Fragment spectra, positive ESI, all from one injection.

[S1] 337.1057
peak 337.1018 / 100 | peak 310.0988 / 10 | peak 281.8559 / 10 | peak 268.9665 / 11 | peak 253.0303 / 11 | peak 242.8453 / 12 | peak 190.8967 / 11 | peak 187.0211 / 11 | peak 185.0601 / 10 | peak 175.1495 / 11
No annotation. RT = 11.9 min

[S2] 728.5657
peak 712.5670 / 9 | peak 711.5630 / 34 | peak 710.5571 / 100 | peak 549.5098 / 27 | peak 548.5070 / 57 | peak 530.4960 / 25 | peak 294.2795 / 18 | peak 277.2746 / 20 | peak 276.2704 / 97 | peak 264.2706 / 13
Lipid HexCer 35:2;O3 (C41H77NO9, [M+H]+); chains and positions are not fixed. RT = 12.0 min.
Peaks: m/z 710.5571 C41H76NO8+ loss of H2O; m/z 548.5070 C35H66NO3+; m/z 530.4960 C35H64NO2+; m/z 294.2795 C19H36NO+; m/z 276.2704 C19H34N+; m/z 264.2706 C18H34N+

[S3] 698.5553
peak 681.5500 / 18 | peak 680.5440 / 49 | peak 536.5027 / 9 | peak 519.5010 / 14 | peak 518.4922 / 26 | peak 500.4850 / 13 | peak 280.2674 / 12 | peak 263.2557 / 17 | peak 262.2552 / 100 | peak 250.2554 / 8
Likely formula C40H75NO8 ([M+H]+, ion C40H76NO8+). RT = 12.0 min.
Peaks: m/z 680.5440 C40H74NO7+ loss of H2O; m/z 536.5027 C34H66NO3+; m/z 518.4922 C34H64NO2+; m/z 500.4850 C34H62NO+; m/z 262.2552 C18H32N+; m/z 250.2554 C17H32N+

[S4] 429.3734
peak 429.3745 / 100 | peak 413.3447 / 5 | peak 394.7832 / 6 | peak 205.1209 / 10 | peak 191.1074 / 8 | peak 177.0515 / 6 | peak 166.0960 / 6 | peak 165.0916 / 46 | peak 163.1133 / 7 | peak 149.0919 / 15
Ion formula C29H49O2+; adduct and structure open. RT = 12.8 min.
Peaks: m/z 429.3745 precursor; m/z 413.3447 C28H45O2+ loss of CH4; m/z 191.1074 C12H15O2+; m/z 165.0916 C10H13O2+; m/z 163.1133 C11H15O+

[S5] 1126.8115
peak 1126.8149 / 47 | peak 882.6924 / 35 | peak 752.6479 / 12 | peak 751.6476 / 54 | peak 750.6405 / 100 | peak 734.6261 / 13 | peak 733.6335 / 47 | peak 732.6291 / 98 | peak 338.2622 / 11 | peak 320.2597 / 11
Unassigned. RT = 12.8 min

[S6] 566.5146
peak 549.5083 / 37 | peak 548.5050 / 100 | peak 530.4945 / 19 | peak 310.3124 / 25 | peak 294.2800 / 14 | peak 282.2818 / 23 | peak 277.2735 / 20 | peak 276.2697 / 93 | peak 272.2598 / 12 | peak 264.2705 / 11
Likely formula C35H67NO4 ([M+H]+, ion C35H68NO4+). RT = 13.0 min.
Peaks: m/z 548.5050 C35H66NO3+ loss of H2O; m/z 530.4945 C35H64NO2+ loss of 2 H2O; m/z 310.3124 C20H40NO+; m/z 294.2800 C19H36NO+; m/z 282.2818 C18H36NO+; m/z 276.2697 C19H34N+; m/z 272.2598 C16H34NO2+; m/z 264.2705 C18H34N+

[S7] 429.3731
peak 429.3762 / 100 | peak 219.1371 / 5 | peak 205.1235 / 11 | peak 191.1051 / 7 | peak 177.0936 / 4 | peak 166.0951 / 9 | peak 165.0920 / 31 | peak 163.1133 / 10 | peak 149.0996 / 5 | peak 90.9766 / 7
Ion formula C29H49O2+; adduct and structure open. RT = 13.4 min.
Peaks: m/z 429.3762 precursor; m/z 219.1371 C14H19O2+; m/z 205.1235 C13H17O2+; m/z 165.0920 C10H13O2+; m/z 163.1133 C11H15O+

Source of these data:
Species: Citrus sinensis
Instrument: maXis 4G
Preparation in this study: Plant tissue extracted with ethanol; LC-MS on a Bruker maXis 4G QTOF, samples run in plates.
Strain: Hamlin
Health: Survivor
Genotype: rootstock: Swingle
Hlb disease rating: 1
Material: Roots
Data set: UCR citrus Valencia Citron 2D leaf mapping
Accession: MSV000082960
